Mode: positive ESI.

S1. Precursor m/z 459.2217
#1 73.0653/5 = C4H9O+
#2 79.0545/3
#3 85.0288/6 = C4H5O2+
#4 86.0967/5
#5 95.0493/4
#6 107.0493/36 = C7H7O+
#7 109.0285/17 = C6H5O2+
#8 109.0648/4
#9 121.0649/5 = C8H9O+
#10 123.0804/3
#11 125.0232/9 = C6H5O3+
#12 125.0599/7 = C7H9O2+
#13 149.0594/19 = C9H9O2+
#14 151.0388/22 = C8H7O3+
#15 153.0542/10 = C8H9O3+
#16 153.0908/3
#17 159.0437/5 = C10H7O2+
#18 177.0543/100 = C10H9O3+
#19 179.0698/43 = C10H11O3+
#20 181.0858/9 = C10H13O3+
#21 181.1218/5 = C11H17O2+
#22 195.0647/24 = C10H11O4+
#23 207.1010/30 = C12H15O3+
#24 209.1168/4
#25 223.0959/40 = C12H15O4+
#26 227.1277/5 = C12H19O4+
#27 251.1271/19 = C14H19O4+
Result: Ion formula C22H35O10+; adduct and structure open. tR 297 s.

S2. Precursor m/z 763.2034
#1 308.0280/3
#2 309.0372/3
#3 331.0991/27 = C12H20NaO9+
#4 477.1569/100 = C18H30NaO13+
#5 763.2046/49 = C33H40NaO19+ precursor
Result: Clitorin, CC1OC(OCC2OC(Oc3c(-c4ccc(O)cc4)oc4cc(O)cc(O)c4c3=O)C(OC3OC(C)C(O)C(O)C3O)C(O)C2O)C(O)C(O)C1O or a close isomer (C33H40O19, [M+Na]+). Class: Flavonoids. tR 245 s.
Possible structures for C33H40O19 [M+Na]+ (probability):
- 0.22 Clitorin, CC1OC(OCC2OC(Oc3c(-c4ccc(O)cc4)oc4cc(O)cc(O)c4c3=O)C(OC3OC(C)C(O)C(O)C3O)C(O)C2O)C(O)C(O)C1O
- 0.09 CC1OC(OCC2OC(Oc3c(-c4ccc(O)cc4)oc4cc(O)cc(O)c4c3=O)C(O)C(OC3OC(C)C(O)C(O)C3O)C2O)C(O)C(O)C1O
- 0.69 not listed

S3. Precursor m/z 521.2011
#1 85.0288/10 = C4H5O2+
#2 127.0389/3
#3 163.0387/21 = C9H7O3+
#4 167.0336/8 = C8H7O4+
#5 229.0855/29 = C14H13O3+
#6 257.0802/100 = C15H13O4+
#7 285.0751/24 = C16H13O5+
#8 341.1371/3
Result: Ion formula C26H33O11+; adduct and structure open. tR 301 s.

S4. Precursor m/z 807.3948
#1 168.0807/3
#2 228.1013/16 = C14H14NO2+
#3 469.2325/100 = C26H33N2O6+
#4 684.3259/18 = C39H46N3O8+ (loss of C7H9NO)
#5 807.3955/17 = C46H55N4O9+ precursor
Result: Likely formula C46H54N4O9 ([M+H]+, ion C46H55N4O9+). tR 310 s.
Possible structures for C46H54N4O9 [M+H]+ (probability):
- 0.27 CCC1=CC2CC(C(=O)OC)(c3cc4c(cc3OC)N(C)C3C(O)(C(=O)OC)C(OC(C)=O)C5(CC)C=CCN6CCC43C65)c3[nH]c4ccccc4c3CCN(C1)C2=O
- 0.09 CCC12CN3CCc4c5n(c6ccccc46)C(C(=O)OC)(c4cc6c(cc4OC)N(C)C4C(O)(C(=O)OC)C(OC(C)=O)C7(CC)C=CCN8CCC64C87)CC(C53)C1O2
- 0.64 not listed

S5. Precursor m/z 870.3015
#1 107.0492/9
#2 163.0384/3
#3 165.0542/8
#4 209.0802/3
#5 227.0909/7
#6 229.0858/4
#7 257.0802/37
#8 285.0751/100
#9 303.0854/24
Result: Unknown. tR 296 s.

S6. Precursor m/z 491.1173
#1 125.0233/8 = C6H5O3+
#2 137.0595/7 = C8H9O2+
#3 151.0387/14 = C8H7O3+
#4 153.0543/12 = C8H9O3+
#5 163.0394/4 = C9H7O3+
#6 165.0542/5 = C9H9O3+
#7 178.0858/8
#8 181.0491/5 = C9H9O4+
#9 191.0331/34 = C10H7O4+
#10 209.0436/6 = C10H9O5+
#11 233.0441/4 = C12H9O5+
#12 277.0702/4 = C14H13O6+
#13 287.0909/31 = C16H15O5+
#14 288.0983/6
#15 293.0647/4
#16 309.0583/14
#17 311.0743/11 = C14H15O8+ (loss of C9H8O4)
#18 315.0854/100 = C17H15O6+ (loss of C6H8O6)
#19 321.0621/6
#20 326.6615/4
#21 327.0851/11 = C18H15O6+ (loss of C5H8O6)
#22 355.0794/6 = C19H15O7+ (loss of C4H8O5)
#23 357.0597/5 = C18H13O8+ (loss of C5H10O4)
#24 371.1592/4
#25 445.1134/5 = C22H21O10+ (loss of CH2O2)
#26 455.0951/18 = C23H19O10+ (loss of 2 H2O)
#27 473.1065/14 = C23H21O11+ (loss of H2O)
#28 491.1175/86 = C23H23O12+ precursor
Result: Ion formula C23H23O12+; adduct and structure open. tR 265 s.

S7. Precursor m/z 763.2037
#1 331.0992/29 = C12H20NaO9+
#2 477.1568/100 = C18H30NaO13+
#3 763.2043/52 = C33H40NaO19+ precursor
Result: Level 3: C33H40O19 | [M+Na]+ | Clitorin or isomer | CC1OC(OCC2OC(Oc3c(-c4ccc(O)cc4)oc4cc(O)cc(O)c4c3=O)C(OC3OC(C)C(O)C(O)C3O)C(O)C2O)C(O)C(O)C1O. Class: Phenylpropanoids and polyketides / Flavonoids. tR 249 s.

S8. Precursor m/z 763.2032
#1 308.0293/4
#2 309.0366/3
#3 331.0992/29 = C12H20NaO9+
#4 477.1570/100 = C18H30NaO13+
#5 763.2045/54 = C33H40NaO19+ precursor
Result: Clitorin, CC1OC(OCC2OC(Oc3c(-c4ccc(O)cc4)oc4cc(O)cc(O)c4c3=O)C(OC3OC(C)C(O)C(O)C3O)C(O)C2O)C(O)C(O)C1O or a close isomer (C33H40O19, [M+Na]+). Class: Flavonoids. tR 252 s.
Possible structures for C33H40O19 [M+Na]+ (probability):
- 0.22 Clitorin, CC1OC(OCC2OC(Oc3c(-c4ccc(O)cc4)oc4cc(O)cc(O)c4c3=O)C(OC3OC(C)C(O)C(O)C3O)C(O)C2O)C(O)C(O)C1O
- 0.09 CC1OC(OCC2OC(Oc3c(-c4ccc(O)cc4)oc4cc(O)cc(O)c4c3=O)C(O)C(OC3OC(C)C(O)C(O)C3O)C2O)C(O)C(O)C1O
- 0.69 not listed

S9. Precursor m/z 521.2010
#1 85.0288/10 = C4H5O2+
#2 127.0389/3
#3 145.0491/3
#4 163.0387/21 = C9H7O3+
#5 167.0335/7 = C8H7O4+
#6 229.0856/29 = C14H13O3+
#7 257.0803/100 = C15H13O4+
#8 285.0752/23 = C16H13O5+
#9 341.1377/3
Result: Likely formula C26H32O11 ([M+H]+, ion C26H33O11+). tR 300 s.

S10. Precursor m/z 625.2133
#1 57.0341/5 = C3H5O+
#2 69.0341/4
#3 71.0497/60 = C4H7O+
#4 83.0496/4 = C5H7O+
#5 85.0288/100 = C4H5O2+
#6 91.0392/5 = C3H7O3+
#7 97.0286/5 = C5H5O2+
#8 129.0545/40 = C6H9O3+
#9 137.0597/18 = C8H9O2+
#10 147.0649/9 = C6H11O4+
#11 149.0598/8 = C9H9O2+
#12 153.0544/48 = C8H9O3+
#13 165.0543/7 = C9H9O3+
#14 177.0543/15 = C10H9O3+
#15 195.0653/4
#16 219.0647/5 = C12H11O4+
#17 263.0913/5 = C14H15O5+
#18 281.1019/4 = C14H17O6+
#19 289.1066/4 = C16H17O5+
#20 299.0910/4 = C17H15O5+
#21 301.1063/8 = C17H17O5+
#22 315.0854/54 = C17H15O6+
#23 316.0901/5
#24 317.0649/83 = C16H13O7+
#25 317.1013/68 = C17H17O6+
#26 329.1017/14 = C18H17O6+
#27 359.1114/5 = C19H19O7+
#28 383.1125/4 = C21H19O7+
Result: Likely formula C29H36O15 ([M+H]+, ion C29H37O15+). Class: Flavonoids. tR 297 s.

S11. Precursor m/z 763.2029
#1 309.0351/3
#2 331.0992/28 = C12H20NaO9+
#3 477.1572/100 = C18H30NaO13+
#4 763.2042/52 = C33H40NaO19+ precursor
Result: Level 3: C33H40O19 | [M+Na]+ | Clitorin or isomer | CC1OC(OCC2OC(Oc3c(-c4ccc(O)cc4)oc4cc(O)cc(O)c4c3=O)C(OC3OC(C)C(O)C(O)C3O)C(O)C2O)C(O)C(O)C1O. Belongs to Phenylpropanoids and polyketides > Flavonoids. tR 251 s.

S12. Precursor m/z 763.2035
#1 331.0989/26 = C12H20NaO9+
#2 477.1569/100 = C18H30NaO13+
#3 485.2264/3
#4 763.2053/51 = C33H40NaO19+ precursor
Result: Clitorin, CC1OC(OCC2OC(Oc3c(-c4ccc(O)cc4)oc4cc(O)cc(O)c4c3=O)C(OC3OC(C)C(O)C(O)C3O)C(O)C2O)C(O)C(O)C1O or a close isomer (C33H40O19, [M+Na]+). Class: Flavonoids. tR 253 s.
Possible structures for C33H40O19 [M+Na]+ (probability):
- 0.22 Clitorin, CC1OC(OCC2OC(Oc3c(-c4ccc(O)cc4)oc4cc(O)cc(O)c4c3=O)C(OC3OC(C)C(O)C(O)C3O)C(O)C2O)C(O)C(O)C1O
- 0.09 CC1OC(OCC2OC(Oc3c(-c4ccc(O)cc4)oc4cc(O)cc(O)c4c3=O)C(O)C(OC3OC(C)C(O)C(O)C3O)C2O)C(O)C(O)C1O
- 0.69 not listed

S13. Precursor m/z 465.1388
#1 85.0288/10 = C4H5O2+
#2 111.0442/6 = C6H7O2+
#3 123.0440/28 = C7H7O2+
#4 135.0439/100 = C8H7O2+
#5 139.0388/76 = C7H7O3+
#6 141.0541/22 = C7H9O3+
#7 153.0542/39 = C8H9O3+
#8 163.0385/46 = C9H7O3+
#9 165.0543/78 = C9H9O3+
#10 174.1237/3
#11 181.0496/4 = C9H9O4+
#12 193.0490/9 = C10H9O4+
#13 245.0811/6 = C14H13O4+
#14 257.0803/8 = C15H13O4+
#15 268.9935/3
#16 273.0755/42 = C15H13O5+ (loss of C7H12O6)
#17 275.0908/53 = C15H15O5+ (loss of C7H10O6)
#18 285.0753/30 = C16H13O5+ (loss of C6H12O6)
#19 303.0496/21 = C15H11O7+ (loss of C7H14O4)
#20 303.0858/86 = C16H15O6+ (loss of C6H10O5)
Result: Ion formula C22H25O11+; adduct and structure open. tR 303 s.

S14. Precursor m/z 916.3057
#1 151.0387/14 = C8H7O3+
#2 165.0544/100 = C9H9O3+
#3 189.0537/42 = C11H9O3+
#4 209.0807/12 = C11H13O4+
#5 304.1180/18 = C16H18NO5+
#6 322.1302/18
#7 347.0750/10 = C17H15O8+
#8 376.1029/14 = C18H18NO8+
#9 378.1190/13 = C18H20NO8+
#10 392.1327/52 = C19H22NO8+
#11 394.1122/21 = C18H20NO9+
#12 410.1438/61 = C19H24NO9+
#13 472.1226/18 = C23H22NO10+
#14 484.1815/58 = C22H30NO11+
#15 490.1329/15 = C23H24NO11+
#16 528.1585/12
#17 542.1650/19 = C27H28NO11+
#18 556.1685/16 = C24H30NO14+
#19 560.1740/27 = C27H30NO12+
#20 572.1962/93 = C25H34NO14+
#21 574.1895/71 = C28H32NO12+
#22 592.2020/47 = C28H34NO13+
#23 652.1855/50 = C29H34NO16+
#24 684.2082/14 = C27H40O20+•
#25 722.2275/18 = C33H40NO17+ (loss of C7H14O6)
#26 736.2407/22
#27 754.2524/83
#28 916.3044/55 = C40H54NO23+ precursor
Result: Likely formula C40H53NO23 ([M+H]+, ion C40H54NO23+). Class: Prenol lipids. tR 272 s.

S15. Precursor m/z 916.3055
#1 85.0286/12 = C4H5O2+
#2 151.0389/10 = C8H7O3+
#3 165.0542/93 = C9H9O3+
#4 167.0697/10 = C9H11O3+
#5 189.0547/50 = C11H9O3+
#6 209.0801/15 = C11H13O4+
#7 304.1170/25 = C16H18NO5+
#8 322.1277/21 = C16H20NO6+
#9 376.1009/25 = C18H18NO8+
#10 378.1175/14 = C18H20NO8+
#11 392.1328/53 = C19H22NO8+
#12 394.1125/33 = C18H20NO9+
#13 410.1434/80 = C19H24NO9+
#14 472.1207/20 = C20H24O13+•
#15 484.1800/49 = C22H30NO11+
#16 490.1213/12
#17 490.1744/16 = C17H32NO15+
#18 542.1657/28 = C27H28NO11+
#19 556.1683/25 = C24H30NO14+
#20 560.1730/27
#21 572.1952/82 = C25H34NO14+
#22 574.1906/92 = C28H32NO12+
#23 592.2006/69 = C28H34NO13+
#24 652.1869/53 = C29H34NO16+
#25 722.2243/23 = C30H42O20+•
#26 736.2423/23 = C34H42NO17+ (loss of C6H12O6)
#27 754.2519/100
#28 916.3050/55 = C40H54NO23+ precursor
Result: Likely formula C40H53NO23 ([M+H]+, ion C40H54NO23+). Class: Prenol lipids. tR 270 s.

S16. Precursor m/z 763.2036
#1 331.0999/26 = C12H20NaO9+
#2 477.1569/100 = C18H30NaO13+
#3 763.2046/45 = C33H40NaO19+ precursor
Result: Clitorin, CC1OC(OCC2OC(Oc3c(-c4ccc(O)cc4)oc4cc(O)cc(O)c4c3=O)C(OC3OC(C)C(O)C(O)C3O)C(O)C2O)C(O)C(O)C1O or a close isomer (C33H40O19, [M+Na]+). Class: Flavonoids. tR 247 s.
Possible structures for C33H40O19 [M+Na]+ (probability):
- 0.22 Clitorin, CC1OC(OCC2OC(Oc3c(-c4ccc(O)cc4)oc4cc(O)cc(O)c4c3=O)C(OC3OC(C)C(O)C(O)C3O)C(O)C2O)C(O)C(O)C1O
- 0.09 CC1OC(OCC2OC(Oc3c(-c4ccc(O)cc4)oc4cc(O)cc(O)c4c3=O)C(O)C(OC3OC(C)C(O)C(O)C3O)C2O)C(O)C(O)C1O
- 0.69 not listed

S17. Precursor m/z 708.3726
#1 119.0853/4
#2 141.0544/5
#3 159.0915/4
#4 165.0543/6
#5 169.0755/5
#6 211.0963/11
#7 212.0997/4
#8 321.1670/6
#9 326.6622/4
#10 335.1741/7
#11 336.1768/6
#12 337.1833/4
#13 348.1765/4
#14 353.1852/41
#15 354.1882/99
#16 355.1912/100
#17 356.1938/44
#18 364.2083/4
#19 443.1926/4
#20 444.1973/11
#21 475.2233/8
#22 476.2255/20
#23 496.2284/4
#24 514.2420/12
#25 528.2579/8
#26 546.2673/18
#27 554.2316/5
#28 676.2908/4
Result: No annotation. tR 287 s.

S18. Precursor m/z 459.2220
#1 73.0654/5 = C4H9O+
#2 85.0287/7 = C4H5O2+
#3 95.0494/5 = C6H7O+
#4 107.0493/38 = C7H7O+
#5 109.0287/20 = C6H5O2+
#6 123.0440/5 = C7H7O2+
#7 123.0803/3
#8 125.0232/8 = C6H5O3+
#9 125.0592/4
#10 149.0592/17 = C9H9O2+
#11 151.0388/26 = C8H7O3+
#12 153.0544/12 = C8H9O3+
#13 177.0543/100 = C10H9O3+
#14 179.0699/41 = C10H11O3+
#15 181.0857/12 = C10H13O3+
#16 181.1228/4 = C11H17O2+
#17 187.1443/6
#18 195.0644/17 = C10H11O4+
#19 207.1014/28 = C12H15O3+
#20 209.1164/5 = C12H17O3+
#21 215.1396/6
#22 223.0958/38 = C12H15O4+
#23 227.1270/7 = C12H19O4+
#24 245.1862/4
#25 251.1277/17 = C14H19O4+
#26 256.7621/3
#27 371.8992/3
#28 437.6864/3
Result: Ion formula C22H35O10+; adduct and structure open. tR 303 s.

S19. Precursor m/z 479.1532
#1 61.0291/9 = C2H5O2+
#2 73.0289/4
#3 85.0288/18 = C4H5O2+
#4 91.0394/13 = C3H7O3+
#5 97.0289/7 = C5H5O2+
#6 127.0387/4
#7 137.0596/11 = C8H9O2+
#8 149.0595/14 = C9H9O2+
#9 153.0542/33 = C8H9O3+
#10 165.0542/10 = C9H9O3+
#11 177.0539/7 = C10H9O3+
#12 191.0338/21 = C10H7O4+
#13 213.8420/3
#14 271.0594/33 = C15H11O5+
#15 283.0594/3
#16 289.1065/5 = C16H17O5+ (loss of C7H10O6)
#17 299.0896/5
#18 301.0692/4 = C16H13O6+ (loss of C7H14O5)
#19 301.1032/4
#20 315.0847/4
#21 317.0647/100 = C16H13O7+ (loss of C7H14O4)
#22 317.1013/32 = C17H17O6+ (loss of C6H10O5)
#23 433.0907/4
Result: Ion formula C23H27O11+; adduct and structure open. tR 311 s.

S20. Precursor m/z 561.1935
#1 185.0415/6 = C6H10NaO5+
#2 247.0937/5 = C12H16NaO4+
#3 307.0575/11 = C16H12NaO5+
#4 325.0674/7 = C16H14NaO6+
#5 351.0675/7 = C14H16NaO9+
#6 363.1195/11 = C20H20NaO5+ (loss of C6H14O7)
#7 381.1300/13 = C20H22NaO6+ (loss of C6H12O6)
#8 391.2086/3
#9 395.1957/3
#10 409.1457/11 = C18H26NaO9+ (loss of C8H8O3)
#11 469.1101/10
#12 487.1203/42 = C22H24NaO11+ (loss of C4H10O)
#13 543.1827/88 = C26H32NaO11+ (loss of H2O)
#14 561.1931/100 = C26H34NaO12+ precursor
Result: Likely formula C26H34O12 ([M+Na]+, ion C26H34NaO12+). tR 317 s.

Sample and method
Organism: Catharanthus roseus
Acquired on: Orbitrap Fusion
Sample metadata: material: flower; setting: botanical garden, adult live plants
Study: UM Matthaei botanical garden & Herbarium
Keywords: Plant peptides
